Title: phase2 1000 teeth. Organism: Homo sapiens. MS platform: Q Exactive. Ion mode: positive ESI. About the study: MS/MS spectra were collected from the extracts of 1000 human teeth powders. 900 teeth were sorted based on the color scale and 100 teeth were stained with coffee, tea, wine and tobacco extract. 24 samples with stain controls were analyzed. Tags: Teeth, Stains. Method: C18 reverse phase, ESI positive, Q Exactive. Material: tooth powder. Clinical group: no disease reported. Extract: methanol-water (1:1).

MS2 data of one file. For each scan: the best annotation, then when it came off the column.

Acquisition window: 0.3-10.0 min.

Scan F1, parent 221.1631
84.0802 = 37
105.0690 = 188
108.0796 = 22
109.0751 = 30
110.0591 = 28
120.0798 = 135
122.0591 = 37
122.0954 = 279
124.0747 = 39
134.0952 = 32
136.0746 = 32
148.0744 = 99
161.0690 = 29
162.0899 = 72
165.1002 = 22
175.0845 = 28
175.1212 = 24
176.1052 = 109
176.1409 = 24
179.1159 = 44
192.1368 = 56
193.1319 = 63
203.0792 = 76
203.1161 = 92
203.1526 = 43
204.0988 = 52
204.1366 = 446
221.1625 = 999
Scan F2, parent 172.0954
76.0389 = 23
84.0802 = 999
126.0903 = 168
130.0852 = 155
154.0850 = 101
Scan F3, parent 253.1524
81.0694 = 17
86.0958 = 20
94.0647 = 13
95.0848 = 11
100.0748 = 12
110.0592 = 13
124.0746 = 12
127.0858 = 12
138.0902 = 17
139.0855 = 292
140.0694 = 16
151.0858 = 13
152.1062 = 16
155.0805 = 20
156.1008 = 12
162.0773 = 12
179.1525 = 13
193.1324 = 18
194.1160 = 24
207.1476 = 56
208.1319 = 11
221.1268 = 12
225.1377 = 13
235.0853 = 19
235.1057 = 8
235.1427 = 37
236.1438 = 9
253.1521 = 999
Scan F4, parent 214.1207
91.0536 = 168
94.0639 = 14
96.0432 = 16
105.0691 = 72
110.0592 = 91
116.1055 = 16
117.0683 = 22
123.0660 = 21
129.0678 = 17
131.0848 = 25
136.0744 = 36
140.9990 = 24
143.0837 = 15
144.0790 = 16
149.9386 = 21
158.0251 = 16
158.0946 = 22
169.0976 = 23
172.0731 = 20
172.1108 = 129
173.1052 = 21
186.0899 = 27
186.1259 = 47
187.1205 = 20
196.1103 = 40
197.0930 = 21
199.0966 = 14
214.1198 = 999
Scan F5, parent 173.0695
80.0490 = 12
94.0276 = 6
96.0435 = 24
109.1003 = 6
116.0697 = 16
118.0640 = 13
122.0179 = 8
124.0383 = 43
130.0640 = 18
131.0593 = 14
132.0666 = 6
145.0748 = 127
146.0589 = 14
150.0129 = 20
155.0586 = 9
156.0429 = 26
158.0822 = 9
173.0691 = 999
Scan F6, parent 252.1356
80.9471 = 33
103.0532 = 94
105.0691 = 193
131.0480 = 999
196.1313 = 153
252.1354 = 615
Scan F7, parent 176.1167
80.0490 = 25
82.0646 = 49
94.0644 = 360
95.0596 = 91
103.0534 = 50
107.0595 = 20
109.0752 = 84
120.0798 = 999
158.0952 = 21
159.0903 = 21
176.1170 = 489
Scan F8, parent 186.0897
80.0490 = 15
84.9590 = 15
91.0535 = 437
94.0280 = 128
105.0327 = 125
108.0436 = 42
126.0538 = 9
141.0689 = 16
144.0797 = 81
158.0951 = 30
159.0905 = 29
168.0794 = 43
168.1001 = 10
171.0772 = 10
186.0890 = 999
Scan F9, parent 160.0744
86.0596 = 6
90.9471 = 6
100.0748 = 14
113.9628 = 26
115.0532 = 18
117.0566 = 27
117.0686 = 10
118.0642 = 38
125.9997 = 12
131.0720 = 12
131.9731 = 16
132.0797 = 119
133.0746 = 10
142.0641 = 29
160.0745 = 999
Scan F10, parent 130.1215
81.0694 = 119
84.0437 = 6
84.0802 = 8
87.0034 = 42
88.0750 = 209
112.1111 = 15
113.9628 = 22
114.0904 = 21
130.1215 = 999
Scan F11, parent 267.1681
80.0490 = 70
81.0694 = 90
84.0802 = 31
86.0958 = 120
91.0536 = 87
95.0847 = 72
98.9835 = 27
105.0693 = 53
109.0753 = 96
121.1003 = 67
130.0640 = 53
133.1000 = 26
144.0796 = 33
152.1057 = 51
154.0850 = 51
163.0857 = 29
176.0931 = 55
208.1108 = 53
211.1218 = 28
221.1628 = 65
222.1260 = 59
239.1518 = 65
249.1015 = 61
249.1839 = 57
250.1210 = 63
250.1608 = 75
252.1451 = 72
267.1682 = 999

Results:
F1 (221.1631): Ion C13H21N2O+, likely [M+H]+ of C13H20N2O; structure open. Observed at 2.2 min.
Peak formulas, by exact mass: 84.0802 C5H10N+ | 105.0690 C8H9+ | 108.0796 C7H10N+ | 109.0751 C6H9N2+ | 110.0591 C6H8NO+ | 120.0798 C8H10N+ | 122.0591 C7H8NO+ loss of C6H13N | 122.0954 C8H12N+ loss of C5H9NO | 124.0747 C7H10NO+ loss of C6H11N | 134.0952 C9H12N+ loss of C4H9NO | 136.0746 C8H10NO+ loss of C5H11N | 148.0744 C9H10NO+ loss of C4H11N | 162.0899 C10H12NO+ loss of C3H9N | 165.1002 C9H13N2O+ loss of C4H8 | 175.1212 C11H15N2+ loss of C2H6O | 176.1052 C11H14NO+ loss of C2H7N | 179.1159 C10H15N2O+ loss of C3H6 | 192.1368 C12H18NO+ loss of CH3N | 193.1319 C11H17N2O+ loss of C2H4 | 203.1526 C13H19N2+ loss of H2O | 204.1366 C13H18NO+ loss of NH3 | 221.1625 C13H21N2O+ precursor
F2 (172.0954): Composition C8H14NO3+; not identified further. Observed at 1.6 min.
Peak formulas, by exact mass: 84.0802 C5H10N+ loss of C3H4O3 | 126.0903 C7H12NO+ loss of CH2O2 | 130.0852 C6H12NO2+ loss of C2H2O | 154.0850 C8H12NO2+ loss of H2O
F3 (253.1524): Composition C13H21N2O3+; not identified further. Observed at 2.9 min.
Peak formulas, by exact mass: 81.0694 C6H9+ | 86.0958 C5H12N+ | 94.0647 C6H8N+ | 100.0748 C5H10NO+ | 110.0592 C6H8NO+ | 138.0902 C8H12NO+ | 139.0855 C7H11N2O+ | 140.0694 C7H10NO2+ | 151.0858 C8H11N2O+ | 152.1062 C9H14NO+ | 155.0805 C7H11N2O2+ loss of C6H10O | 179.1525 C11H19N2+ loss of C2H2O3 | 193.1324 C11H17N2O+ loss of C2H4O2 | 194.1160 C11H16NO2+ loss of C2H5NO | 207.1476 C12H19N2O+ loss of CH2O2 | 221.1268 C12H17N2O2+ loss of CH4O | 235.1427 C13H19N2O2+ loss of H2O | 253.1521 C13H21N2O3+ precursor
F4 (214.1207): Composition C14H16NO+; not identified further. Observed at 3.7 min.
Peak formulas, by exact mass: 91.0536 C7H7+ | 94.0639 C6H8N+ | 96.0432 C5H6NO+ | 105.0691 C8H9+ | 110.0592 C6H8NO+ | 117.0683 C9H9+ loss of C5H7NO | 123.0660 C7H9NO+• | 131.0848 C10H11+ loss of C4H5NO | 136.0744 C8H10NO+ loss of C6H6 | 143.0837 C11H11+ loss of C3H5NO | 144.0790 C10H10N+ loss of C4H6O | 158.0946 C11H12N+ loss of C3H4O | 172.1108 C12H14N+ loss of C2H2O | 186.0899 C12H12NO+ loss of C2H4 | 186.1259 C13H16N+ loss of CO | 196.1103 C14H14N+ loss of H2O | 214.1198 C14H16NO+ precursor
F5 (173.0695): Ion C10H9N2O+, likely [M+H]+ of C10H8N2O; structure open. Observed at 2.5 min.
Peak formulas, by exact mass: 80.0490 C5H6N+ loss of C5H3NO | 94.0276 C5H4NO+ loss of C5H5N | 96.0435 C5H6NO+ loss of C5H3N | 118.0640 C8H8N+ loss of C2HNO | 130.0640 C9H8N+ loss of HNCO | 131.0593 C8H7N2+ loss of C2H2O | 145.0748 C9H9N2+ loss of CO | 146.0589 C9H8NO+ loss of HCN | 155.0586 C10H7N2+ loss of H2O | 156.0429 C10H6NO+ loss of NH3 | 173.0691 C10H9N2O+ precursor
F6 (252.1356): Composition C17H18NO+; not identified further. Class: Cinnamic acids and derivatives. Observed at 4.2 min.
Peak formulas, by exact mass: 103.0532 C8H7+ | 105.0691 C8H9+ | 131.0480 C9H7O+ | 252.1354 C17H18NO+ precursor
F7 (176.1167): Composition C10H14N3+; not identified further. Observed at 1.3 min.
Peak formulas, by exact mass: 82.0646 C5H8N+ loss of C5H6N2 | 94.0644 C6H8N+ loss of C4H6N2 | 95.0596 C5H7N2+ loss of C5H7N | 103.0534 C8H7+ loss of C2H7N3 | 109.0752 C6H9N2+ loss of C4H5N | 120.0798 C8H10N+ loss of C2H4N2 | 176.1170 C10H14N3+ precursor
F8 (186.0897): Ion C12H12NO+, likely [M+H]+ of C12H11NO; structure open. Observed at 3.1 min.
Peak formulas, by exact mass: 91.0535 C7H7+ loss of C5H5NO | 94.0280 C5H4NO+ loss of C7H8 | 105.0327 C7H5O+ loss of C5H7N | 108.0436 C6H6NO+ loss of C6H6 | 144.0797 C10H10N+ loss of C2H2O | 158.0951 C11H12N+ loss of CO | 168.0794 C12H10N+ loss of H2O | 186.0890 C12H12NO+ precursor
Possible structures for C12H11NO [M+H]+ (probability): 2-phenyl-1-(1H-pyrrol-2-yl)ethanone, O=C(Cc1ccccc1)c1ccc[nH]1 0.17 | not listed 0.83
F9 (160.0744): Composition C10H10NO+; not identified further. Observed at 2.7 min.
Peak formulas, by exact mass: 115.0532 C9H7+ loss of CH3NO | 117.0566 C8H7N+• | 117.0686 C9H9+ loss of HNCO | 118.0642 C8H8N+ loss of C2H2O | 131.0720 C9H9N+• | 132.0797 C9H10N+ loss of CO | 142.0641 C10H8N+ loss of H2O | 160.0745 C10H10NO+ precursor
F10 (130.1215): Ion C7H16NO+, likely [M+H]+ of C7H15NO; structure open. Observed at 2.1 min.
Peak formulas, by exact mass: 81.0694 C6H9+ loss of CH7NO | 88.0750 C4H10NO+ loss of C3H6 | 112.1111 C7H14N+ loss of H2O | 114.0904 C6H12NO+ loss of CH4 | 130.1215 C7H16NO+ precursor
F11 (267.1681): Composition C14H23N2O3+; not identified further. Observed at 3.7 min.
Peak formulas, by exact mass: 80.0490 C5H6N+ | 81.0694 C6H9+ | 84.0802 C5H10N+ | 86.0958 C5H12N+ | 91.0536 C7H7+ | 95.0847 C7H11+ | 105.0693 C8H9+ | 109.0753 C6H9N2+ | 121.1003 C9H13+ | 130.0640 C9H8N+ | 133.1000 C10H13+ | 144.0796 C10H10N+ | 152.1057 C9H14NO+ | 154.0850 C8H12NO2+ | 163.0857 C9H11N2O+ | 176.0931 C10H12N2O+• | 221.1628 C13H21N2O+ loss of CH2O2 | 252.1451 C13H20N2O3+• | 267.1682 C14H23N2O3+ precursor
